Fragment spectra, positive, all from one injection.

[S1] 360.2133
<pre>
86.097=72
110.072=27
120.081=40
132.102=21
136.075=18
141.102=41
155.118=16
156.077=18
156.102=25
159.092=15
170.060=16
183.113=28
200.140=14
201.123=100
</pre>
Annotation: Likely formula C16H29N3O6 ([M+H]+, ion C16H30N3O6+). tR 3.3 min.
Annotated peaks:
- 201.123: C9H17N2O3+ (loss of C7H13NO3)
- 200.140: C9H18N3O2+ (loss of C7H12O4)
- 183.113: C9H15N2O2+ (loss of C7H15NO4)
- 170.060: C11H8NO+ (loss of C5H22N2O5)
- 159.092: C10H11N2+
- 156.102: C8H14NO2+
- 156.077: C6H10N3O2+
- 155.118: C8H15N2O+
- 141.102: C7H13N2O+
- 136.075: C8H10NO+
- 132.102: C6H14NO2+
- 120.081: C8H10N+
- 110.072: C5H8N3+
- 86.097: C5H12N+

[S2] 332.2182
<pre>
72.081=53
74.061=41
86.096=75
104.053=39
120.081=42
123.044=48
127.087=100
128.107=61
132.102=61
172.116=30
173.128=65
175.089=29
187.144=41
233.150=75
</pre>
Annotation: Likely formula C15H29N3O5 ([M+H]+, ion C15H30N3O5+). tR 2.9 min.
Annotated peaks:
- 233.150: C10H21N2O4+ (loss of C5H9NO)
- 187.144: C9H19N2O2+ (loss of C6H11NO3)
- 173.128: C8H17N2O2+ (loss of C7H13NO3)
- 132.102: C6H14NO2+
- 128.107: C7H14NO+
- 127.087: C6H11N2O+
- 123.044: C7H7O2+
- 120.081: C8H10N+
- 86.096: C5H12N+
- 74.061: C3H8NO+
- 72.081: C4H10N+
Chance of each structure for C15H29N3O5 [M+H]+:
- Thr-Val-Leu, CC(C)CC(NC(=O)C(NC(=O)C(N)C(C)O)C(C)C)C(=O)O, p=0.08
- Val-Thr-Ile, CCC(C)C(NC(=O)C(NC(=O)C(N)C(C)C)C(C)O)C(=O)O, p=0.05
- not listed, p=0.87

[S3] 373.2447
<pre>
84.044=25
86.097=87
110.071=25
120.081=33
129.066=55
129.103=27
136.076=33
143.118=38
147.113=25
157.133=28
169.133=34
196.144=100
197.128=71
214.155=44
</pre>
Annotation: Likely formula C17H32N4O5 ([M+H]+, ion C17H33N4O5+). tR 3.0 min.
Annotated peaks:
- 214.155: C10H20N3O2+ (loss of C7H13NO3)
- 197.128: C10H17N2O2+ (loss of C7H16N2O3)
- 196.144: C10H18N3O+ (loss of C7H15NO4)
- 169.133: C9H17N2O+
- 157.133: C8H17N2O+
- 147.113: C6H15N2O2+
- 143.118: C7H15N2O+
- 136.076: C8H10NO+
- 129.103: C6H13N2O+
- 129.066: C5H9N2O2+
- 120.081: C8H10N+
- 110.071: C5H8N3+
- 86.097: C5H12N+
- 84.044: C4H6NO+

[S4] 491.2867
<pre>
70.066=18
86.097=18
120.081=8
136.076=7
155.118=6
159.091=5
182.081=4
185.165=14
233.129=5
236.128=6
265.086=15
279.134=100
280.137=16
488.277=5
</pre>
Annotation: Likely formula C25H38N4O6 ([M+H]+, ion C25H39N4O6+). tR 3.2 min.
Annotated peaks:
- 279.134: C14H19N2O4+
- 265.086: C17H13O3+
- 236.128: C13H18NO3+
- 233.129: C13H17N2O2+
- 185.165: C10H21N2O+
- 182.081: C9H12NO3+
- 159.091: C10H11N2+
- 155.118: C8H15N2O+
- 136.076: C8H10NO+
- 120.081: C8H10N+
- 86.097: C5H12N+
- 70.066: C4H8N+

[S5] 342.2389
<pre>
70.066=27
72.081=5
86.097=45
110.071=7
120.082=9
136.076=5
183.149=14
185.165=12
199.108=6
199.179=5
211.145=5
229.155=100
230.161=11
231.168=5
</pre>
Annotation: [M+H]+ of C17H31N3O4. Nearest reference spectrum diprotin A, C(=O)(O)C(NC(=O)C1CCCN1C(=O)C(N)C(C)CC)C(C)CC; the fit is partial, so an isomer is as likely. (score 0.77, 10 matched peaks). tR 3.3 min.
Annotated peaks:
- 229.155: C11H21N2O3+ (loss of C6H11NO)
- 183.149: C10H19N2O+ (loss of C7H13NO3)
- 86.097: C5H12N+
- 72.081: C4H10N+
- 70.066: C4H8N+

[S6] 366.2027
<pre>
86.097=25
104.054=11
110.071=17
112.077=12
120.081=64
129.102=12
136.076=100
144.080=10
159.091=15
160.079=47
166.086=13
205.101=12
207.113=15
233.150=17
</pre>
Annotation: Likely formula C18H27N3O5 ([M+H]+, ion C18H28N3O5+). tR 3.1 min.
Annotated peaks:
- 233.150: C10H21N2O4+ (loss of C8H7NO)
- 207.113: C11H15N2O2+ (loss of C7H13NO3)
- 205.101: C16H13+ (loss of C2H15N3O5)
- 166.086: C9H12NO2+
- 159.091: C10H11N2+
- 144.080: C10H10N+
- 136.076: C8H10NO+
- 129.102: C6H13N2O+
- 120.081: C8H10N+
- 110.071: C5H8N3+
- 86.097: C5H12N+

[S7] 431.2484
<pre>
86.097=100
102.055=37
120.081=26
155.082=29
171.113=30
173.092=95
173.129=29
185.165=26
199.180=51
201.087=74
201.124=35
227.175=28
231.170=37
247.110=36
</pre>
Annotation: Likely formula C19H34N4O7 ([M+H]+, ion C19H35N4O7+). tR 2.9 min.
Annotated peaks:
- 231.170: C11H23N2O3+
- 227.175: C12H23N2O2+
- 201.124: C9H17N2O3+
- 201.087: C8H13N2O4+
- 199.180: C11H23N2O+
- 185.165: C10H21N2O+
- 173.129: C8H17N2O2+
- 173.092: C7H13N2O3+
- 171.113: C8H15N2O2+
- 155.082: C7H11N2O2+
- 120.081: C8H10N+
- 102.055: C4H8NO2+
- 86.097: C5H12N+

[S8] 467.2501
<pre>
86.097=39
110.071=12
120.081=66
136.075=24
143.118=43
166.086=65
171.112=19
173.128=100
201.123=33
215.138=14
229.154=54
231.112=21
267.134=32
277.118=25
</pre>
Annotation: Likely formula C22H34N4O7 ([M+H]+, ion C22H35N4O7+). Class: Polypeptides. tR 3.2 min.
Annotated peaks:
- 277.118: C14H17N2O4+ (loss of C8H18N2O3)
- 267.134: C13H19N2O4+
- 231.112: C13H15N2O2+
- 229.154: C11H21N2O3+
- 215.138: C10H19N2O3+
- 201.123: C9H17N2O3+
- 173.128: C8H17N2O2+
- 171.112: C8H15N2O2+
- 166.086: C9H12NO2+
- 143.118: C7H15N2O+
- 136.075: C8H10NO+
- 120.081: C8H10N+
- 110.071: C5H8N3+
- 86.097: C5H12N+
Chance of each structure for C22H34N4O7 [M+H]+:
- CC(C)CC(NC(=O)C(N)CO)C(=O)NC(C(=O)NC(Cc1ccccc1)C(=O)O)C(C)O (in silico), p=0.07
- CCC(C)C(NC(=O)C(N)CO)C(=O)NC(C(=O)NC(Cc1ccccc1)C(=O)O)C(C)O (in silico), p=0.05
- not listed, p=0.88

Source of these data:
Source: Mus musculus
MS platform: maXis
Preparation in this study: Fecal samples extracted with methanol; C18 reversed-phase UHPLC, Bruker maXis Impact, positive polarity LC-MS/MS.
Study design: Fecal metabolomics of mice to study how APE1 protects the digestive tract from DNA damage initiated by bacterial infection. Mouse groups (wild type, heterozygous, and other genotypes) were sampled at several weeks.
This injection: material: feces; method: C18 RP-UHPLC, positive mode, maXis Impact; extract: methanol
Project: SEED Mouse Fecal
